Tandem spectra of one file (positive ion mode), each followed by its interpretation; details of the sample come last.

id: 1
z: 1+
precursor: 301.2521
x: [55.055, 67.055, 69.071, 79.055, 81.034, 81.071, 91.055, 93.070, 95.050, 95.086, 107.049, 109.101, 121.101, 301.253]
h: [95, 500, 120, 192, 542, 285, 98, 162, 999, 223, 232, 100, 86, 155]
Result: Ion formula C21H33O+; adduct and structure open. Estimated probability 0.99. Elutes at 41.3 min.
Peaks:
  m/z 55.055 C4H7+
  m/z 67.055 C5H7+
  m/z 69.071 C5H9+
  m/z 79.055 C6H7+
  m/z 81.034 C5H5O+
  m/z 81.071 C6H9+
  m/z 91.055 C7H7+
  m/z 93.070 C7H9+
  m/z 95.050 C6H7O+
  m/z 95.086 C7H11+
  m/z 107.049 C7H7O+
  m/z 109.101 C8H13+
  m/z 121.101 C9H13+
  m/z 301.253 precursor
Possible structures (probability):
  2-[(1E,8Z,11Z)-heptadeca-1,8,11-trienyl]furan, CCCCCC=CCC=CCCCCCC=Cc1ccco1 as [M+H]+, p=0.44
  1,4-Epoxy-16-hydroxyheneicos-1,3,12,14-tetraene, CCCCCC(O)C=CC=CCCCCCCCc1ccco1 as [M+H-H2O]+, p=0.09
  none of these, p=0.47

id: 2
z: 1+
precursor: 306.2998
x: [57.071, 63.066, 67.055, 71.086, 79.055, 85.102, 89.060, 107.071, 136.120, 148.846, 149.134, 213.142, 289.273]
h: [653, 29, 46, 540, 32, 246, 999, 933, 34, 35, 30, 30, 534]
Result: Likely formula C17H36O3 ([M+NH4]+, ion C17H40NO3+). Class: Organooxygen compounds. Estimated probability 0.96. Elutes at 41.4 min.
Peaks:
  m/z 57.071 C4H9+
  m/z 67.055 C5H7+
  m/z 71.086 C5H11+
  m/z 85.102 C6H13+
  m/z 107.071 C4H11O3+
Possible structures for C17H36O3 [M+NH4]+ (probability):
  2-(2-tridecoxyethoxy)ethanol, CCCCCCCCCCCCCOCCOCCO, p=0.16
  none of these, p=0.84

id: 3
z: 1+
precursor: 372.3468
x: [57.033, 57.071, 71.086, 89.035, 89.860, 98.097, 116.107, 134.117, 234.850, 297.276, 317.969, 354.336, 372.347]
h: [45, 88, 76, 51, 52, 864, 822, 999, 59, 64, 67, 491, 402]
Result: Likely formula C22H45NO3 ([M+H]+, ion C22H46NO3+). Class: Fatty Acyls. Estimated probability 0.99. Elutes at 41.4 min.
Peaks:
  m/z 57.033 C3H5O+
  m/z 57.071 C4H9+
  m/z 71.086 C5H11+
  m/z 98.097 C6H12N+
  m/z 116.107 C6H14NO+
  m/z 134.117 C6H16NO2+
  m/z 372.347 precursor
Possible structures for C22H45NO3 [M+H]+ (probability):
  N,N-bis(2-hydroxypropyl)hexadecanamide, CCCCCCCCCCCCCCCC(=O)N(CC(C)O)CC(C)O, p=0.47
  none of these, p=0.53

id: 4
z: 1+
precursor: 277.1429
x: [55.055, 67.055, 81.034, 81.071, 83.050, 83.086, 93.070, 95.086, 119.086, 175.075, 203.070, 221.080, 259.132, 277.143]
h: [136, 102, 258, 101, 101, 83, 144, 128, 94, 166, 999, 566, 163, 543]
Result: Ion formula C16H21O4+; adduct and structure open. Estimated probability 0.99. Elutes at 42.0 min.
Peaks:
  m/z 55.055 C4H7+
  m/z 67.055 C5H7+
  m/z 81.034 C5H5O+
  m/z 81.071 C6H9+
  m/z 83.050 C5H7O+
  m/z 83.086 C6H11+
  m/z 93.070 C7H9+
  m/z 95.086 C7H11+
  m/z 119.086 C9H11+
  m/z 175.075 C11H11O2+
  m/z 203.070 C12H11O3+
  m/z 277.143 precursor

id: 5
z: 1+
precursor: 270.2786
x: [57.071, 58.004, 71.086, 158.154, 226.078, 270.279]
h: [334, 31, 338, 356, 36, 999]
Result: Likely formula C17H35NO ([M+H]+, ion C17H36NO+). Estimated probability 0.97. Elutes at 42.1 min.
Peaks:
  m/z 57.071 C4H9+
  m/z 71.086 C5H11+
  m/z 158.154 C9H20NO+
  m/z 270.279 precursor
Possible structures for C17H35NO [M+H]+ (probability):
  N,N-bis(2-ethylhexyl)formamide, CCCCC(CC)CN(C=O)CC(CC)CCCC, p=0.24
  N,N-dioctylformamide, CCCCCCCCN(C=O)CCCCCCCC, p=0.06
  N-octylnonanamide, CCCCCCCCNC(=O)CCCCCCCC, p=0.04
  none of these, p=0.66

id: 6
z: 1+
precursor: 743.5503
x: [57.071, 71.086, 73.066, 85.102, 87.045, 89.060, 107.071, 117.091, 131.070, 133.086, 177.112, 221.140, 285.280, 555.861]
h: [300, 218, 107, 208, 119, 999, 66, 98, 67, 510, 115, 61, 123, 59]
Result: Likely formula C38H78O13 ([M+H]+, ion C38H79O13+). Class: Organooxygen compounds. Estimated probability 0.93. Elutes at 42.2 min.
Peaks:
  m/z 57.071 C4H9+
  m/z 71.086 C5H11+
  m/z 73.066 C4H9O+
  m/z 85.102 C6H13+
  m/z 87.045 C4H7O2+
  m/z 89.060 C4H9O2+
  m/z 107.071 C4H11O3+
  m/z 117.091 C6H13O2+
  m/z 133.086 C6H13O3+
  m/z 177.112 C8H17O4+
  m/z 285.280 C18H37O2+
Possible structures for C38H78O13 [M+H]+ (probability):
  CCCCCCCCCCCCCCOCCOCCOCCOCCOCCOCCOCCOCCOCCOCCOCCOCCO, p=0.30
  none of these, p=0.70

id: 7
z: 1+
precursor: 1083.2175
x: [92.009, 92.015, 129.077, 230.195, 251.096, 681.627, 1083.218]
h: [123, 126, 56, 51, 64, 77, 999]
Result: No confident match or formula. Elutes at 42.4 min.

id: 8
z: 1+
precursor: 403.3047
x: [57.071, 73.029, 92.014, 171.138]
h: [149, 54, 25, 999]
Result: Ion formula C22H43O6+; adduct and structure open. Estimated probability 1.00. Elutes at 42.4 min.
Peaks:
  m/z 57.071 C4H9+
  m/z 73.029 C3H5O2+
  m/z 171.138 C10H19O2+
Possible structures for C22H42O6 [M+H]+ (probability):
  Triethylene glycol bis(2-ethylhexanoate), CCCCC(CC)C(=O)OCCOCCOCCOC(=O)C(CC)CCCC, p=0.46
  CCCCC(CC)C(=O)OC(C)OCCOC(C)OC(=O)C(CC)CCCC, p=0.03
  Span 40, CCCCCCCCCCCCCCCC(=O)OCC(O)C1OCC(O)C1O, p=0.03
  CCCC(CCC)C(=O)OCCOCCOCCOC(=O)C(CCC)CCC (in silico), p=0.03
  none of these, p=0.45

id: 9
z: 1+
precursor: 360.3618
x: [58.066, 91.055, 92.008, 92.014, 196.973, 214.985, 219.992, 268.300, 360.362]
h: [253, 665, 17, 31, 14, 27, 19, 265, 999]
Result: Cetalkonium, CCCCCCCCCCCCCCCC[N+](C)(C)Cc1ccccc1 or a close isomer (C25H46N, [M]+). Class: Benzene and substituted derivatives. Estimated probability 0.96. Elutes at 42.6 min.
Peaks:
  m/z 58.066 C3H8N+
  m/z 91.055 C7H7+
  m/z 268.300 C18H38N+
  m/z 360.362 precursor
Possible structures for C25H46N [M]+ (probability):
  Cetalkonium, CCCCCCCCCCCCCCCC[N+](C)(C)Cc1ccccc1, p=0.96
  none of these, p=0.04

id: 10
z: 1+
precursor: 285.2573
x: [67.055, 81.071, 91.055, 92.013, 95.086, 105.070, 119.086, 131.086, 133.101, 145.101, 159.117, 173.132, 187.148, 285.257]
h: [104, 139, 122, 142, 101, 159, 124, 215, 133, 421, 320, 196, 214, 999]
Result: Ion formula C21H33+; adduct and structure open. Estimated probability 0.99. Elutes at 42.6 min.
Peaks:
  m/z 67.055 C5H7+
  m/z 81.071 C6H9+
  m/z 91.055 C7H7+
  m/z 95.086 C7H11+
  m/z 105.070 C8H9+
  m/z 119.086 C9H11+
  m/z 131.086 C10H11+
  m/z 133.101 C10H13+
  m/z 145.101 C11H13+
  m/z 159.117 C12H15+
  m/z 173.132 C13H17+
  m/z 285.257 precursor

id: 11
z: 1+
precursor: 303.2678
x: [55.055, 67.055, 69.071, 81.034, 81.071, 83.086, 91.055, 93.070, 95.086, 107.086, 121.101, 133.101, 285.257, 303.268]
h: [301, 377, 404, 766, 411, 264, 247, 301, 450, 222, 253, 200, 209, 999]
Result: Ion formula C21H35O+; adduct and structure open. Estimated probability 1.00. Elutes at 42.7 min.
Peaks:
  m/z 55.055 C4H7+
  m/z 67.055 C5H7+
  m/z 69.071 C5H9+
  m/z 81.034 C5H5O+
  m/z 81.071 C6H9+
  m/z 83.086 C6H11+
  m/z 91.055 C7H7+
  m/z 93.070 C7H9+
  m/z 95.086 C7H11+
  m/z 107.086 C8H11+
  m/z 121.101 C9H13+
  m/z 133.101 C10H13+
  m/z 303.268 precursor
Possible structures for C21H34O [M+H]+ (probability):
  2-[(8Z,11Z)-heptadeca-8,11-dienyl]furan, CCCCCC=CCC=CCCCCCCCc1ccco1, p=0.11
  none of these, p=0.89

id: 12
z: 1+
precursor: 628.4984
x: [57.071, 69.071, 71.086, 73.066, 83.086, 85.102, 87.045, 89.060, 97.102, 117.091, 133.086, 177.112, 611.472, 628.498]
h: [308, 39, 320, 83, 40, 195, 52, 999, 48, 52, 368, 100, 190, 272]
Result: Likely formula C32H66O10 ([M+NH4]+, ion C32H70NO10+). Class: Organooxygen compounds. Estimated probability 0.99. Elutes at 42.8 min.
Peaks:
  m/z 57.071 C4H9+
  m/z 71.086 C5H11+
  m/z 73.066 C4H9O+
  m/z 83.086 C6H11+
  m/z 85.102 C6H13+
  m/z 87.045 C4H7O2+
  m/z 89.060 C4H9O2+
  m/z 97.102 C7H13+
  m/z 117.091 C6H13O2+
  m/z 133.086 C6H13O3+
  m/z 177.112 C8H17O4+
  m/z 628.498 precursor
Possible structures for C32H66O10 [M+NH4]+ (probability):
  CCCCCCCCCCCCCCOCCOCCOCCOCCOCCOCCOCCOCCOCCO, p=0.50
  none of these, p=0.50

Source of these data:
MS platform: Q Exactive
Run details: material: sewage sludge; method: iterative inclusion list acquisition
Data set: Sewage Sludge samples from March-June 2020
MassIVE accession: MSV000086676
